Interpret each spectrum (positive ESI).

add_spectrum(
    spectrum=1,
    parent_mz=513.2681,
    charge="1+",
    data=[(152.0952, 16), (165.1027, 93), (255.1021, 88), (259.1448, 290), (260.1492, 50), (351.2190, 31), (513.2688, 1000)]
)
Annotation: No confident match or formula. Retention 996 s.

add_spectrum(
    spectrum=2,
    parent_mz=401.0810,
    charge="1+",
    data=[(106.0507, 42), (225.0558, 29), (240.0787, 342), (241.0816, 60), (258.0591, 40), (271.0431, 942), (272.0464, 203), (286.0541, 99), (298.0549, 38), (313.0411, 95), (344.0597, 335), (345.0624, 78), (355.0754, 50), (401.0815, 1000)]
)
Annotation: Not annotated. Retention 997 s.

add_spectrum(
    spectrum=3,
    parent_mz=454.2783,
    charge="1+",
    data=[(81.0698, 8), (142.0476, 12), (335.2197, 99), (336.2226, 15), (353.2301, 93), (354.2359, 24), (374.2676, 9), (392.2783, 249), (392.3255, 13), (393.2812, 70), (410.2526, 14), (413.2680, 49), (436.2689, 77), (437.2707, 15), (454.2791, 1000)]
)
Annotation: C22H41NNaO7+; most likely C22H41NO7 as [M+Na]+. No structure assigned. Retention 1006 s.
Peak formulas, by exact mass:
  142.0476 C4H9NNaO3+
  392.2783 C21H39NNaO4+ (loss of CH2O3)
  410.2526 C20H37NNaO6+ (loss of C2H4O)
  436.2689 C22H39NNaO6+ (loss of H2O)
  454.2791 precursor

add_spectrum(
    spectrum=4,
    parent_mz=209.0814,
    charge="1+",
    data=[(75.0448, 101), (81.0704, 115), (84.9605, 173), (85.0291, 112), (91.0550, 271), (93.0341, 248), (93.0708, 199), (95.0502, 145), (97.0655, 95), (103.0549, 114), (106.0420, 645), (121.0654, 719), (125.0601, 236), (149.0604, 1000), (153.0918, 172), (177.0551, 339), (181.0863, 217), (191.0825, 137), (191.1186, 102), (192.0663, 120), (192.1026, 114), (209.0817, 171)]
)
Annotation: Ion formula C11H13O4+; adduct and structure open. Retention 1008 s.
Peak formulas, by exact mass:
  75.0448 C3H7O2+
  81.0704 C6H9+
  85.0291 C4H5O2+
  91.0550 C7H7+
  93.0341 C6H5O+
  93.0708 C7H9+
  95.0502 C6H7O+
  97.0655 C6H9O+
  103.0549 C8H7+
  106.0420 C7H6O+•
  121.0654 C8H9O+ (loss of C3H4O3)
  125.0601 C7H9O2+ (loss of C4H4O2)
  149.0604 C9H9O2+ (loss of C2H4O2)
  153.0918 C9H13O2+ (loss of C2O2)
  177.0551 C10H9O3+ (loss of CH4O)
  181.0863 C10H13O3+ (loss of CO)
  209.0817 precursor

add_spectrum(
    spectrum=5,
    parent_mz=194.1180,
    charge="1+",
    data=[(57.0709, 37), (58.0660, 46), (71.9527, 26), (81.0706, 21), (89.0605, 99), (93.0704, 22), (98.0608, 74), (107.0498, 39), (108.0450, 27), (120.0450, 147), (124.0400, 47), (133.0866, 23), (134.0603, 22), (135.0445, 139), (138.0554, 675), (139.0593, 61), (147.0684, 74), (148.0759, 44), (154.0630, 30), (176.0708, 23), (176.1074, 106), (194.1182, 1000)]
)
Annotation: C11H16NO2+; most likely C11H15NO2 as [M+H]+. No structure assigned. Retention 1008 s.
Peak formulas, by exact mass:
  57.0709 C4H9+
  58.0660 C3H8N+
  98.0608 C5H8NO+ (loss of C6H8O)
  107.0498 C7H7O+ (loss of C4H9NO)
  108.0450 C6H6NO+ (loss of C5H10O)
  120.0450 C7H6NO+ (loss of C4H10O)
  124.0400 C6H6NO2+ (loss of C5H10)
  135.0445 C8H7O2+ (loss of C3H9N)
  138.0554 C7H8NO2+ (loss of C4H8)
  147.0684 C9H9NO+•
  148.0759 C9H10NO+ (loss of C2H6O)
  176.1074 C11H14NO+ (loss of H2O)
  194.1182 precursor

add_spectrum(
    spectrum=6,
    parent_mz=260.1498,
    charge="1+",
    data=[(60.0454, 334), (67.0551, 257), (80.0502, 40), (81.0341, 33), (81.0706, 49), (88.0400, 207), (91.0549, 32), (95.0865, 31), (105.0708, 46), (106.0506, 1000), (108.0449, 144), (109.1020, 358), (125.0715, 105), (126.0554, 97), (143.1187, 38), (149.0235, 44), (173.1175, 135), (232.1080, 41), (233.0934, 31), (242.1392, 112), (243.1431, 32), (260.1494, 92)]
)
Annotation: C12H22NO5+; most likely C12H21NO5 as [M+H]+. No structure assigned. Retention 1010 s.
Peak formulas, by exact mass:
  60.0454 C2H6NO+
  67.0551 C5H7+
  80.0502 C5H6N+
  81.0706 C6H9+
  88.0400 C3H6NO2+
  105.0708 C8H9+
  106.0506 C3H8NO3+
  108.0449 C6H6NO+
  109.1020 C8H13+
  126.0554 C6H8NO2+
  173.1175 C9H17O3+ (loss of C3H5NO2)
  242.1392 C12H20NO4+ (loss of H2O)
  260.1494 precursor

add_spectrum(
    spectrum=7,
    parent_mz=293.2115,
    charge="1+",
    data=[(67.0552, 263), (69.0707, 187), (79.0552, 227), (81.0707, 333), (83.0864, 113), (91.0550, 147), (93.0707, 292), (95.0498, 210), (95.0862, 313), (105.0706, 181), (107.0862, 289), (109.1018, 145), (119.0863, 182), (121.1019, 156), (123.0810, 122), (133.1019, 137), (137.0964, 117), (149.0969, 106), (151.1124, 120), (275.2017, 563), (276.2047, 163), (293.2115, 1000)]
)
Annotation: Ion formula C18H29O3+; adduct and structure open. Likely class: Fatty Acyls. Retention 1011 s.
Peak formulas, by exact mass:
  67.0552 C5H7+
  69.0707 C5H9+
  79.0552 C6H7+
  81.0707 C6H9+
  83.0864 C6H11+
  91.0550 C7H7+
  93.0707 C7H9+
  95.0498 C6H7O+
  95.0862 C7H11+
  105.0706 C8H9+
  107.0862 C8H11+
  109.1018 C8H13+
  119.0863 C9H11+
  121.1019 C9H13+
  123.0810 C8H11O+
  133.1019 C10H13+
  137.0964 C9H13O+
  149.0969 C10H13O+
  151.1124 C10H15O+
  275.2017 C18H27O2+ (loss of H2O)
  293.2115 precursor

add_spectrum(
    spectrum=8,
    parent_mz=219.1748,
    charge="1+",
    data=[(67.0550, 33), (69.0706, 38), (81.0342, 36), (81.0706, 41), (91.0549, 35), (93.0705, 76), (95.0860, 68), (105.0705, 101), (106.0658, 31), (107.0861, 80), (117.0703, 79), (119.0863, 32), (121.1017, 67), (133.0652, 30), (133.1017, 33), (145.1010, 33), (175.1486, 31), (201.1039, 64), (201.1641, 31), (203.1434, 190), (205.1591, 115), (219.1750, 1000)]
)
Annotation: Ion formula C15H23O+; adduct and structure open. Retention 1011 s.
Peak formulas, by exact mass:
  67.0550 C5H7+
  69.0706 C5H9+
  81.0342 C5H5O+
  81.0706 C6H9+
  91.0549 C7H7+
  93.0705 C7H9+
  95.0860 C7H11+
  105.0705 C8H9+
  107.0861 C8H11+
  117.0703 C9H9+
  119.0863 C9H11+
  121.1017 C9H13+ (loss of C6H10O)
  133.0652 C9H9O+ (loss of C6H14)
  133.1017 C10H13+ (loss of C5H10O)
  145.1010 C11H13+ (loss of C4H10O)
  175.1486 C13H19+ (loss of C2H4O)
  201.1641 C15H21+ (loss of H2O)
  203.1434 C14H19O+ (loss of CH4)
  205.1591 C14H21O+ (loss of CH2)
  219.1750 precursor

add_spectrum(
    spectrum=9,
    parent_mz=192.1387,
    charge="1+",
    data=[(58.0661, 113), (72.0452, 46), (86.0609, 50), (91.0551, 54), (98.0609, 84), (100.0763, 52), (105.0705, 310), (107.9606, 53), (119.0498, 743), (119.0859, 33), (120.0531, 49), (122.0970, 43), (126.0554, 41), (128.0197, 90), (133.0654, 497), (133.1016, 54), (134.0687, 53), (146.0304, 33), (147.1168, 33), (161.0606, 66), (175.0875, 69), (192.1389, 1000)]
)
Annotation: Ion formula C12H18NO+; adduct and structure open. Retention 1016 s.
Peak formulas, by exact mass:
  58.0661 C3H8N+
  72.0452 C3H6NO+
  86.0609 C4H8NO+
  91.0551 C7H7+
  98.0609 C5H8NO+ (loss of C7H10)
  100.0763 C5H10NO+ (loss of C7H8)
  105.0705 C8H9+ (loss of C4H9NO)
  119.0498 C8H7O+ (loss of C4H11N)
  119.0859 C9H11+ (loss of C3H7NO)
  122.0970 C8H12N+ (loss of C4H6O)
  133.0654 C9H9O+ (loss of C3H9N)
  133.1016 C10H13+ (loss of C2H5NO)
  147.1168 C11H15+ (loss of CH3NO)
  192.1389 precursor

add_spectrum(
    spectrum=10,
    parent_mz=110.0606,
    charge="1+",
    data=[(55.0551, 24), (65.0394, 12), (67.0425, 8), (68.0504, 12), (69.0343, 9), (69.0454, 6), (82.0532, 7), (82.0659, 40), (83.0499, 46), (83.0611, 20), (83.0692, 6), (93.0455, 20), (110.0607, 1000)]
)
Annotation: Ion formula C6H8NO+; adduct and structure open. Retention 1018 s.
Peak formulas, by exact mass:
  55.0551 C4H7+ (loss of C2HNO)
  65.0394 C5H5+ (loss of CH3NO)
  68.0504 C4H6N+ (loss of C2H2O)
  69.0343 C4H5O+ (loss of C2H3N)
  82.0659 C5H8N+ (loss of CO)
  83.0499 C5H7O+ (loss of HCN)
  110.0607 precursor

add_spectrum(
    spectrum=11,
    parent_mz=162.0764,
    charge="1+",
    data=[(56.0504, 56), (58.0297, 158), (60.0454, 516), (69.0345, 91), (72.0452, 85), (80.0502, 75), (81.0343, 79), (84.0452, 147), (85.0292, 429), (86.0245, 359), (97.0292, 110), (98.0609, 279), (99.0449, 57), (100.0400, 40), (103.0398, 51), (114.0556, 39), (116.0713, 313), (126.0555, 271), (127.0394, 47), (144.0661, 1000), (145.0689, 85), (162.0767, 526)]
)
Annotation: Ion formula C6H12NO4+; adduct and structure open. Retention 1019 s.
Peak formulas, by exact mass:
  56.0504 C3H6N+
  58.0297 C2H4NO+
  60.0454 C2H6NO+
  69.0345 C4H5O+ (loss of C2H7NO3)
  72.0452 C3H6NO+ (loss of C3H6O3)
  80.0502 C5H6N+ (loss of CH6O4)
  81.0343 C5H5O+ (loss of CH7NO3)
  84.0452 C4H6NO+ (loss of C2H6O3)
  85.0292 C4H5O2+ (loss of C2H7NO2)
  86.0245 C3H4NO2+ (loss of C3H8O2)
  97.0292 C5H5O2+ (loss of CH7NO2)
  98.0609 C5H8NO+ (loss of CH2O2 + H2O)
  99.0449 C5H7O2+ (loss of CH5NO2)
  103.0398 C4H7O3+ (loss of C2H5NO)
  116.0713 C5H10NO2+ (loss of CH2O2)
  126.0555 C6H8NO2+ (loss of 2 H2O)
  127.0394 C6H7O3+ (loss of H2O + NH3)
  144.0661 C6H10NO3+ (loss of H2O)
  162.0767 precursor
Ranked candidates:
  2-amino-3,4,5,6-tetrahydroxyhexanal, NC(C=O)C(O)C(O)C(O)CO as [M+H-H2O]+, p=0.11
  Glucosamine, NC1C(O)OC(CO)C(O)C1O as [M+H-H2O]+, p=0.05
  3-amino-2,3-dideoxy-scyllo-inosose, NC1CC(=O)C(O)C(O)C1O as [M+H]+, p=0.03
  other, p=0.81

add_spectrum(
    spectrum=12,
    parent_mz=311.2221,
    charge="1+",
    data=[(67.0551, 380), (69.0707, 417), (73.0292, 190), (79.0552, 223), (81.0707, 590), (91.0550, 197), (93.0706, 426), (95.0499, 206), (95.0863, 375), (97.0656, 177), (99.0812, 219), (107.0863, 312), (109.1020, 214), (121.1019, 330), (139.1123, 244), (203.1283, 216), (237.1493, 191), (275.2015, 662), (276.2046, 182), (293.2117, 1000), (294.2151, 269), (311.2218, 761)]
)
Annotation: Ion formula C18H31O4+; adduct and structure open. Retention 1020 s.
Peak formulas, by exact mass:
  67.0551 C5H7+
  69.0707 C5H9+
  73.0292 C3H5O2+
  79.0552 C6H7+
  81.0707 C6H9+
  91.0550 C7H7+
  93.0706 C7H9+
  95.0499 C6H7O+
  95.0863 C7H11+
  97.0656 C6H9O+
  99.0812 C6H11O+
  107.0863 C8H11+
  109.1020 C8H13+
  121.1019 C9H13+
  139.1123 C9H15O+
  203.1283 C10H19O4+
  237.1493 C14H21O3+ (loss of C4H10O)
  275.2015 C18H27O2+ (loss of 2 H2O)
  293.2117 C18H29O3+ (loss of H2O)
  311.2218 precursor

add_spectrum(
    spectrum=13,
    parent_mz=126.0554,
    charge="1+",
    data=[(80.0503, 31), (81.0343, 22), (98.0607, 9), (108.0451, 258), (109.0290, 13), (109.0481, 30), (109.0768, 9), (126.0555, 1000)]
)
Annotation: Ion formula C6H8NO2+; adduct and structure open. Retention 1023 s.
Peak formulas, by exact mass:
  80.0503 C5H6N+ (loss of CH2O2)
  81.0343 C5H5O+ (loss of CH3NO)
  108.0451 C6H6NO+ (loss of H2O)
  109.0290 C6H5O2+ (loss of NH3)
  126.0555 precursor

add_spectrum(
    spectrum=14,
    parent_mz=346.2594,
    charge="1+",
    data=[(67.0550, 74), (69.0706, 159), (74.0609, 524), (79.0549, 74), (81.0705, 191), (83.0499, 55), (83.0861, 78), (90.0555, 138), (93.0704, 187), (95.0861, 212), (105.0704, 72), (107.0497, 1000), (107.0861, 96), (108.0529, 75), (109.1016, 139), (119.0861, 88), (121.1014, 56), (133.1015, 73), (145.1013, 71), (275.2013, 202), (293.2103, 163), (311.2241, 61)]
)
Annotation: Ion formula C18H36NO5+; adduct and structure open. Likely class: Fatty Acyls. Retention 1023 s.
Peak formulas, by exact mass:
  67.0550 C5H7+
  69.0706 C5H9+
  74.0609 C3H8NO+
  79.0549 C6H7+
  81.0705 C6H9+
  83.0499 C5H7O+
  83.0861 C6H11+
  90.0555 C3H8NO2+
  93.0704 C7H9+
  95.0861 C7H11+
  105.0704 C8H9+
  107.0497 C7H7O+
  107.0861 C8H11+
  109.1016 C8H13+
  119.0861 C9H11+
  121.1014 C9H13+
  133.1015 C10H13+
  145.1013 C11H13+
  275.2013 C18H27O2+ (loss of H9NO3)
  311.2241 C18H31O4+ (loss of H2O + NH3)

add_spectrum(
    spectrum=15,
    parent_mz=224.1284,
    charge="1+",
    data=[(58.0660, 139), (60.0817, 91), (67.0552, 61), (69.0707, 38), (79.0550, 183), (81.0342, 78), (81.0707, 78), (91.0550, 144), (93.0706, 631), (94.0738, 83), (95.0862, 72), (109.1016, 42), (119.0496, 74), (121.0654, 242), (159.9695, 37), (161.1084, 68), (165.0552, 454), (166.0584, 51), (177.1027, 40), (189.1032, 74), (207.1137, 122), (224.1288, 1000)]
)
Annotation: Ion formula C12H18NO3+; adduct and structure open. Retention 1024 s.
Peak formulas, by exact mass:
  58.0660 C3H8N+
  60.0817 C3H10N+
  67.0552 C5H7+
  69.0707 C5H9+
  79.0550 C6H7+
  81.0342 C5H5O+
  81.0707 C6H9+
  91.0550 C7H7+
  93.0706 C7H9+
  95.0862 C7H11+
  109.1016 C8H13+
  119.0496 C8H7O+
  121.0654 C8H9O+
  165.0552 C9H9O3+ (loss of C3H9N)
  224.1288 precursor
Ranked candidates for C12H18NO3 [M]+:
  tyrosine betaine, C[N+](C)(C)C(Cc1ccc(O)cc1)C(=O)O, p=0.10
  C[N+](C)(C)CC(OC(=O)O)c1ccccc1 (in silico), p=0.05
  other, p=0.85

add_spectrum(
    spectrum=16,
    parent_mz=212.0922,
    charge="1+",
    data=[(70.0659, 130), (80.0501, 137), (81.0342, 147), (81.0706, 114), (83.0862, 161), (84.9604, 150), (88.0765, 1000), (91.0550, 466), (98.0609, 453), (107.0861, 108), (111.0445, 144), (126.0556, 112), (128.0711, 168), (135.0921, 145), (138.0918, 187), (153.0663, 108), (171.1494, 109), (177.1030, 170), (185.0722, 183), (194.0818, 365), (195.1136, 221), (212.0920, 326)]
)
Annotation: Ion formula C10H14NO4+; adduct and structure open. Retention 1029 s.
Peak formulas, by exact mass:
  70.0659 C4H8N+
  80.0501 C5H6N+
  81.0342 C5H5O+
  81.0706 C6H9+
  83.0862 C6H11+
  88.0765 C4H10NO+
  91.0550 C7H7+
  98.0609 C5H8NO+
  107.0861 C8H11+
  111.0445 C6H7O2+
  126.0556 C6H8NO2+ (loss of C4H6O2)
  128.0711 C6H10NO2+ (loss of C4H4O2)
  138.0918 C8H12NO+ (loss of C2H2O3)
  194.0818 C10H12NO3+ (loss of H2O)
  212.0920 precursor

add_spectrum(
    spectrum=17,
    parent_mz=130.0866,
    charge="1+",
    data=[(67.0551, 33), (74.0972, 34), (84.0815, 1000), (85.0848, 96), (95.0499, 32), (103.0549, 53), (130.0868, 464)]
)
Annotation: C6H12NO2+; most likely C6H11NO2 as [M+H]+. No structure assigned. Retention 1030 s.
Peak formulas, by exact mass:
  84.0815 C5H10N+ (loss of CH2O2)
  130.0868 precursor

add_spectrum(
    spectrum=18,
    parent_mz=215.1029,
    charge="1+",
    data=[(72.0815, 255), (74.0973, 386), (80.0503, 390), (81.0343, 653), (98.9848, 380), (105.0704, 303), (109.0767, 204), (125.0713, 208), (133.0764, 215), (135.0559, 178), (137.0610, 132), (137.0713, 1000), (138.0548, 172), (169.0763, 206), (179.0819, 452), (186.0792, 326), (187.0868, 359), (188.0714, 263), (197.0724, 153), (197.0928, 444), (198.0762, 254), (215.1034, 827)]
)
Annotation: C9H15N2O4+; most likely C9H14N2O4 as [M+H]+. No structure assigned. Retention 1030 s.
Peak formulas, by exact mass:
  72.0815 C4H10N+
  74.0973 C4H12N+
  80.0503 C5H6N+
  81.0343 C5H5O+
  105.0704 C8H9+
  109.0767 C6H9N2+
  125.0713 C6H9N2O+ (loss of C3H6O3)
  133.0764 C8H9N2+ (loss of CH6O4)
  135.0559 C7H7N2O+ (loss of C2H8O3)
  137.0610 C8H9O2+ (loss of CH6N2O2)
  137.0713 C7H9N2O+ (loss of C2H6O3)
  138.0548 C7H8NO2+ (loss of C2H7NO2)
  179.0819 C9H11N2O2+ (loss of 2 H2O)
  197.0928 C9H13N2O3+ (loss of H2O)
  198.0762 C9H12NO4+ (loss of NH3)
  215.1034 precursor
Ranked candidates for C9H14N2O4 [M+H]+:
  1-(5-methylpyrazin-2-yl)butane-1,2,3,4-tetrol, Cc1cnc(C(O)C(O)C(O)CO)cn1, p=0.07
  1-(6-methylpyrazin-2-yl)butane-1,2,3,4-tetrol, Cc1cncc(C(O)C(O)C(O)CO)n1, p=0.07
  other, p=0.86

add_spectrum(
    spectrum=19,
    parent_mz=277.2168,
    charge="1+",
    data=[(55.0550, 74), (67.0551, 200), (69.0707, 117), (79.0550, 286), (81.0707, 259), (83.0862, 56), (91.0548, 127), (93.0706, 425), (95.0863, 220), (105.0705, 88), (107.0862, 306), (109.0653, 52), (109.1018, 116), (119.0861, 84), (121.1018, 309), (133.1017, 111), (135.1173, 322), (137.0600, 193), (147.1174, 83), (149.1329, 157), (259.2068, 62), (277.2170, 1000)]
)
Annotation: Ion formula C18H29O2+; adduct and structure open. Retention 1031 s.
Peak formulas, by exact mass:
  55.0550 C4H7+
  67.0551 C5H7+
  69.0707 C5H9+
  79.0550 C6H7+
  81.0707 C6H9+
  83.0862 C6H11+
  91.0548 C7H7+
  93.0706 C7H9+
  95.0863 C7H11+
  105.0705 C8H9+
  107.0862 C8H11+
  109.0653 C7H9O+
  109.1018 C8H13+
  119.0861 C9H11+
  121.1018 C9H13+
  133.1017 C10H13+
  135.1173 C10H15+
  137.0600 C8H9O2+
  147.1174 C11H15+
  149.1329 C11H17+
  259.2068 C18H27O+ (loss of H2O)
  277.2170 precursor

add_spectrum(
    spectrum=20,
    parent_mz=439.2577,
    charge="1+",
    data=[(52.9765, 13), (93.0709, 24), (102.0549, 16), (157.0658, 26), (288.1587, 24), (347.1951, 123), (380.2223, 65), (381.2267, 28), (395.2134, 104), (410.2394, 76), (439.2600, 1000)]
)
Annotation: Unassigned. Retention 1034 s.

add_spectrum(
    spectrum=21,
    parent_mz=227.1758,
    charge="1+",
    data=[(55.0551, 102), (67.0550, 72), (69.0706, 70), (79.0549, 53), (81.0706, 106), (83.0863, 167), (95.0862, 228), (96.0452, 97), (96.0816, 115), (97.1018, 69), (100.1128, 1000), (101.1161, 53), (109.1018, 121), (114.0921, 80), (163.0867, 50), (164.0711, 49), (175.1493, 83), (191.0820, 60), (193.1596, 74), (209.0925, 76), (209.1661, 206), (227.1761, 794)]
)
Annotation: Ion formula C12H23N2O2+; adduct and structure open. Retention 1035 s.
Peak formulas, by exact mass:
  55.0551 C4H7+
  67.0550 C5H7+
  69.0706 C5H9+
  79.0549 C6H7+
  81.0706 C6H9+
  83.0863 C6H11+
  95.0862 C7H11+
  96.0452 C5H6NO+
  96.0816 C6H10N+
  97.1018 C7H13+
  100.1128 C6H14N+
  109.1018 C8H13+
  114.0921 C6H12NO+
  209.1661 C12H21N2O+ (loss of H2O)
  227.1761 precursor

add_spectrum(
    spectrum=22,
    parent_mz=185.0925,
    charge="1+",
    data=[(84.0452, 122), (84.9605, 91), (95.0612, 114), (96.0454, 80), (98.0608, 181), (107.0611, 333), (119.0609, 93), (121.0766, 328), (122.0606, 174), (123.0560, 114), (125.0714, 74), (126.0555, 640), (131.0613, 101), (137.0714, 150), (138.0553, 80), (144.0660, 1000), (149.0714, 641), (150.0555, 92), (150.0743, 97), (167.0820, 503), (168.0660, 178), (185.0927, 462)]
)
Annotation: Ion formula C8H13N2O3+; adduct and structure open. Retention 1036 s.
Peak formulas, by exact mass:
  84.0452 C4H6NO+
  95.0612 C5H7N2+ (loss of C3H6O3)
  96.0454 C5H6NO+ (loss of C3H7NO2)
  98.0608 C5H8NO+ (loss of C3H5NO2)
  107.0611 C6H7N2+ (loss of C2H6O3)
  119.0609 C7H7N2+ (loss of CH6O3)
  121.0766 C7H9N2+ (loss of CH2O2 + H2O)
  122.0606 C7H8NO+ (loss of CH5NO2)
  123.0560 C6H7N2O+ (loss of C2H6O2)
  125.0714 C6H9N2O+ (loss of C2H4O2)
  126.0555 C6H8NO2+ (loss of C2H5NO)
  131.0613 C8H7N2+ (loss of 3 H2O)
  137.0714 C7H9N2O+ (loss of CH4O2)
  138.0553 C7H8NO2+ (loss of CH5NO)
  144.0660 C6H10NO3+ (loss of C2H3N)
  149.0714 C8H9N2O+ (loss of 2 H2O)
  150.0555 C8H8NO2+ (loss of H2O + NH3)
  167.0820 C8H11N2O2+ (loss of H2O)
  168.0660 C8H10NO3+ (loss of NH3)
  185.0927 precursor

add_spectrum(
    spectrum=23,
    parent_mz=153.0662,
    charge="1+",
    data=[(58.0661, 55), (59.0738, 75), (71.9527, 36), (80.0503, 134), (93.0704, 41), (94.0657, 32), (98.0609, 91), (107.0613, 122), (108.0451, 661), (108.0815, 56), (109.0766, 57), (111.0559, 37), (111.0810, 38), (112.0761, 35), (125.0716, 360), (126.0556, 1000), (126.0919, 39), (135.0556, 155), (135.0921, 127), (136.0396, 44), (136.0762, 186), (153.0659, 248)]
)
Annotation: Ion formula C7H9N2O2+; adduct and structure open. Retention 1038 s.
Peak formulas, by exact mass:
  80.0503 C5H6N+ (loss of C2H3NO2)
  98.0609 C5H8NO+ (loss of C2HNO)
  107.0613 C6H7N2+ (loss of CH2O2)
  108.0451 C6H6NO+ (loss of CH3NO)
  109.0766 C6H9N2+ (loss of CO2)
  125.0716 C6H9N2O+ (loss of CO)
  126.0556 C6H8NO2+ (loss of HCN)
  135.0556 C7H7N2O+ (loss of H2O)
  136.0396 C7H6NO2+ (loss of NH3)
  153.0659 precursor

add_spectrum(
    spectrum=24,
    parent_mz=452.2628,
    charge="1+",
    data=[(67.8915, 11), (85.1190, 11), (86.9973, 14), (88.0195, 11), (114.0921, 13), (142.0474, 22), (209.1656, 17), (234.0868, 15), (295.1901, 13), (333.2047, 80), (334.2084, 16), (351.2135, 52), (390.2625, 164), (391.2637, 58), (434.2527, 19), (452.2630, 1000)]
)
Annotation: C22H39NNaO7+; most likely C22H39NO7 as [M+Na]+. No structure assigned. Retention 1038 s.
Peak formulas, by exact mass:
  114.0921 C6H12NO+
  142.0474 C4H9NNaO3+
  295.1901 C15H28NaO4+
  333.2047 C18H30NaO4+
  390.2625 C21H37NNaO4+ (loss of CH2O3)
  434.2527 C22H37NNaO6+ (loss of H2O)
  452.2630 precursor

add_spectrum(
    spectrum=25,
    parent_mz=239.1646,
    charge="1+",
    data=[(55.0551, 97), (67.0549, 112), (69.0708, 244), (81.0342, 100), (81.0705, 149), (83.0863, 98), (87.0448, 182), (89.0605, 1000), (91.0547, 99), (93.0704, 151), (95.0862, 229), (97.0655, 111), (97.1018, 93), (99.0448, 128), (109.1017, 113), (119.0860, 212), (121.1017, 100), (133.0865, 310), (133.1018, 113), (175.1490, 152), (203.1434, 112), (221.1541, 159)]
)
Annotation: Ion formula C14H23O3+; adduct and structure open. Retention 1039 s.
Peak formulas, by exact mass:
  55.0551 C4H7+
  67.0549 C5H7+
  69.0708 C5H9+
  81.0342 C5H5O+
  81.0705 C6H9+
  83.0863 C6H11+
  87.0448 C4H7O2+
  91.0547 C7H7+
  93.0704 C7H9+
  95.0862 C7H11+
  97.0655 C6H9O+
  97.1018 C7H13+
  99.0448 C5H7O2+
  109.1017 C8H13+
  119.0860 C9H11+
  121.1017 C9H13+
  133.1018 C10H13+
  175.1490 C13H19+ (loss of CH2O2 + H2O)
  203.1434 C14H19O+ (loss of 2 H2O)
  221.1541 C14H21O2+ (loss of H2O)

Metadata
Sample origin: Cyrtopodium glutiniferum
Mass spectrometer: Q Exactive Plus
Preparation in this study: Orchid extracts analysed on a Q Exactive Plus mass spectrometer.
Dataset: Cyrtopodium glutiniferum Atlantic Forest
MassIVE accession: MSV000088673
